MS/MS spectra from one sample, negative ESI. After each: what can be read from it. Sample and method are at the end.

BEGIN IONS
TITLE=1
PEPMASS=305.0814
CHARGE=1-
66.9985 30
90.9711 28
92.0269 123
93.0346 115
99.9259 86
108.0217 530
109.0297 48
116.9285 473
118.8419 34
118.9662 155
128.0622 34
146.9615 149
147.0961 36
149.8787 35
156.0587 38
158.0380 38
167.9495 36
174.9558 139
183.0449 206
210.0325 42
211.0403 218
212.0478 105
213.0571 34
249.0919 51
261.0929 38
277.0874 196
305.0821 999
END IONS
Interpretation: Likely formula C19H14O4 ([M-H]-, ion C19H13O4-). (p = 0.98). Retention 8.0 min. Energy setting: 60.
Annotated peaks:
  m/z 92.0269 C6H4O-•
  m/z 93.0346 C6H5O-
  m/z 108.0217 C6H4O2-•
  m/z 109.0297 C6H5O2-
  m/z 183.0449 C12H7O2-
  m/z 211.0403 C13H7O3- (loss of C6H6O)
  m/z 212.0478 C13H8O3-•
  m/z 249.0919 C17H13O2- (loss of C2O2)
  m/z 261.0929 C18H13O2- (loss of CO2)
  m/z 277.0874 C18H13O3- (loss of CO)
  m/z 305.0821 C19H13O4- precursor

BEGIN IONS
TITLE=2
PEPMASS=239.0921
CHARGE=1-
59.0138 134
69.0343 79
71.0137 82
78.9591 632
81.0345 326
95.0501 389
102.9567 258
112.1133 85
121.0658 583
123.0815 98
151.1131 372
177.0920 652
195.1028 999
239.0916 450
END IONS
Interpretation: Likely formula C12H16O5 ([M-H]-, ion C12H15O5-). (p = 0.99). Retention 7.1 min. Energy setting: 60.
Annotated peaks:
  m/z 59.0138 C2H3O2-
  m/z 69.0343 C4H5O-
  m/z 71.0137 C3H3O2-
  m/z 81.0345 C5H5O-
  m/z 95.0501 C6H7O-
  m/z 121.0658 C8H9O-
  m/z 123.0815 C8H11O-
  m/z 151.1131 C10H15O- (loss of C2O4)
  m/z 177.0920 C11H13O2- (loss of CH2O3)
  m/z 195.1028 C11H15O3- (loss of CO2)
  m/z 239.0916 C12H15O5- precursor
Structure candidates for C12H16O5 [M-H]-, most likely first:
  21% 2-carboxyethyl-5-furanpentanoic acid, O=C(O)CCCCc1ccc(CCC(=O)O)o1
  3% CMPF, CCCc1oc(CCC(=O)O)c(C(=O)O)c1C
  76% something else

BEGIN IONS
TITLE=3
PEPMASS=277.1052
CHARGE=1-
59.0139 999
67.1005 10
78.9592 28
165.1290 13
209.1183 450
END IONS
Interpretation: Likely formula C12H18O3 ([M-H+HCOONa]-, ion C13H18NaO5-). Another ion of the same compound would help confirm this. (p = 0.91). Retention 7.3 min. Energy setting: 60.
Annotated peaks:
  m/z 59.0139 C2H3O2-
  m/z 209.1183 C12H17O3- (loss of CHNaO2)

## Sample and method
Acquired on: Thermo Q Exactive Orbitrap
Sample metadata: method: negative mode; material: salicylic acid, abscisic acid, jasmonic acid, hydroxytyrosol mix; run type: standard; chromatography: Reversed phase; ACQUITY UPLC BEH C18 (100 x 2.1mm,1.7um)
Dataset: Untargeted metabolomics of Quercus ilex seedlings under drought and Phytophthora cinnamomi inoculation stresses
